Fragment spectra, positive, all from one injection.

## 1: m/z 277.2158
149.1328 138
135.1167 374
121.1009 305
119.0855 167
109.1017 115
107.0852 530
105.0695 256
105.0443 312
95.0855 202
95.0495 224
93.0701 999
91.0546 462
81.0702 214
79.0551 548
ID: Ion formula C18H29O2+; adduct and structure open. Class: Fatty Acyls. Elutes at 6.2 min.
Peak assignments: m/z 149.1328 C11H17+ loss of C7H12O2; m/z 135.1167 C10H15+ loss of C8H14O2; m/z 121.1009 C9H13+ loss of C9H16O2; m/z 119.0855 C9H11+ loss of C9H18O2; m/z 109.1017 C8H13+ loss of C10H16O2; m/z 107.0852 C8H11+ loss of C10H18O2; m/z 105.0695 C8H9+ loss of C10H20O2; m/z 95.0855 C7H11+ loss of C11H18O2; m/z 95.0495 C6H7O+ loss of C12H22O; m/z 93.0701 C7H9+ loss of C11H20O2; m/z 91.0546 C7H7+ loss of C11H22O2; m/z 81.0702 C6H9+ loss of C12H20O2; m/z 79.0551 C6H7+ loss of C12H22O2

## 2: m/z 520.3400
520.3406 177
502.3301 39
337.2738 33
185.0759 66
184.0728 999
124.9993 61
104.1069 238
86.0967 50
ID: Level 3: LPC 18:2 | C26H50NO7P | [M+H]+. Double-bond position and branching are not determined. Elutes at 6.2 min.
Peak assignments: m/z 520.3406 C26H51NO7P+ (precursor); m/z 184.0728 C5H15NO4P+; m/z 124.9993 C2H6O4P+; m/z 104.1069 C5H14NO+; m/z 86.0967 C5H12N+

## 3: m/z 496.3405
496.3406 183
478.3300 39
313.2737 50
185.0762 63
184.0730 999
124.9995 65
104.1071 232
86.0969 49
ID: Fragments are those of a lysophosphatidylcholine. Mass fits LPC 16:0, C24H50NO7P, as [M+H]+. Elutes at 6.4 min.
Peak assignments: m/z 496.3406 C24H51NO7P+ (precursor); m/z 313.2737 C19H37O3+ loss of C5H14NO4P; m/z 184.0730 C5H15NO4P+; m/z 124.9995 C2H6O4P+; m/z 104.1071 C5H14NO+; m/z 86.0969 C5H12N+

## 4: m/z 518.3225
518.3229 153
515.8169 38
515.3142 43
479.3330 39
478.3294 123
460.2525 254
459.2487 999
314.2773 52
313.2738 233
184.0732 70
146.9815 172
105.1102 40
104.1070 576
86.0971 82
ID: Level 3: C24H50NO7P | [M+Na]+ | LPC 16:0 or isomer. Class: lysophosphatidylcholine. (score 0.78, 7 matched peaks). Elutes at 6.4 min.
Peak assignments: m/z 459.2487 C21H41NaO7P+ loss of C3H9N; m/z 313.2738 C19H37O3+; m/z 146.9815 C2H5NaO4P+; m/z 104.1070 C5H14NO+; m/z 86.0971 C5H12N+

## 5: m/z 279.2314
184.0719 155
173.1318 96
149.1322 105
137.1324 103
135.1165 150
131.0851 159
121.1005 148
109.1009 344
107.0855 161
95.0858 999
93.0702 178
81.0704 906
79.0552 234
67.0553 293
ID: Ion formula C18H31O2+; adduct and structure open. Class: Fatty Acyls. Elutes at 6.5 min.
Peak assignments: m/z 149.1322 C11H17+ loss of C7H14O2; m/z 137.1324 C10H17+ loss of C8H14O2; m/z 135.1165 C10H15+ loss of C8H16O2; m/z 131.0851 C10H11+ loss of C8H20O2; m/z 121.1005 C9H13+ loss of C9H18O2; m/z 109.1009 C8H13+ loss of C10H18O2; m/z 107.0855 C8H11+ loss of C10H20O2; m/z 95.0858 C7H11+ loss of C11H20O2; m/z 93.0702 C7H9+ loss of C11H22O2; m/z 81.0704 C6H9+ loss of C12H22O2; m/z 79.0552 C6H7+; m/z 67.0553 C5H7+

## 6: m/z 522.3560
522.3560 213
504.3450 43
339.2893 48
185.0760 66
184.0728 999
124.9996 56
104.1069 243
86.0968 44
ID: LPC 18:1, C26H52NO7P, [M+H]+; lysophosphatidylcholine by its class-specific fragments. Elutes at 6.6 min.
Peak assignments: m/z 522.3560 C26H53NO7P+ (precursor); m/z 504.3450 C26H51NO6P+ loss of H2O; m/z 339.2893 C21H39O3+ loss of C5H14NO4P; m/z 184.0728 C5H15NO4P+; m/z 124.9996 C2H6O4P+; m/z 104.1069 C5H14NO+; m/z 86.0968 C5H12N+

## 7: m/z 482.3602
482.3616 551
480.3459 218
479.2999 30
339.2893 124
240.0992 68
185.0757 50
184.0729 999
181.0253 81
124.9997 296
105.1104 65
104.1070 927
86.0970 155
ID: Level 3: C24H52NO6P | [M+H]+ | LPC O-16:0 or isomer. (ether lysophosphatidylcholine). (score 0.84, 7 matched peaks). Elutes at 6.6 min.
Peak assignments: m/z 482.3616 C24H53NO6P+ (precursor); m/z 184.0729 C5H15NO4P+; m/z 124.9997 C2H6O4P+; m/z 104.1070 C5H14NO+; m/z 86.0970 C5H12N+

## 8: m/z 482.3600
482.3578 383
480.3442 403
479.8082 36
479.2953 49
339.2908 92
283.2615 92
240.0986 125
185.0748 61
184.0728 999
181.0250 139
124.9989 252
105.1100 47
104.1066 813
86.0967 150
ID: C24H52NO6P, [M+H]+: LPC O-16:0 or an isomer (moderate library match). Belongs to ether lysophosphatidylcholine. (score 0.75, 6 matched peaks). Elutes at 6.7 min.
Peak assignments: m/z 482.3578 C24H53NO6P+ (precursor); m/z 184.0728 C5H15NO4P+; m/z 124.9989 C2H6O4P+; m/z 104.1066 C5H14NO+; m/z 86.0967 C5H12N+

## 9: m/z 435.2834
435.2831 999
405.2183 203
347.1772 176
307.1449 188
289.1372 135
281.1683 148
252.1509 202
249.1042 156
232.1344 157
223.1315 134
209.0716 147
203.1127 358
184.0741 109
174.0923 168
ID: Unassigned. Elutes at 6.8 min.

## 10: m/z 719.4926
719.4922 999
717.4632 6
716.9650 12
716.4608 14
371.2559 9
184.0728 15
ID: No annotation. Elutes at 7.2 min.

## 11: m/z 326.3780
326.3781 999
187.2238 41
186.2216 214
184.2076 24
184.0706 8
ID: Didecyl-dimethylammonium, CCCCCCCCCC[N+](C)(C)CCCCCCCCCC or a close isomer (C22H48N, [M]+). Class: Organonitrogen compounds. Elutes at 7.4 min.
Structure candidates for C22H48N [M]+, most likely first: Didecyl-dimethylammonium, CCCCCCCCCC[N+](C)(C)CCCCCCCCCC, p=0.96; something else, p=0.04
Peak assignments: m/z 326.3781 C22H48N+ (precursor); m/z 186.2216 C12H28N+ loss of C10H20

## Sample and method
Source: Mus musculus
Instrument: impact
Preparation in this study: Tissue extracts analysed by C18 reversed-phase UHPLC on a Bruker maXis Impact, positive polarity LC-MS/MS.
Sample: material: vagina; method: C18 RP-UHPLC positive maXis Impact; treatment: Candida colonization
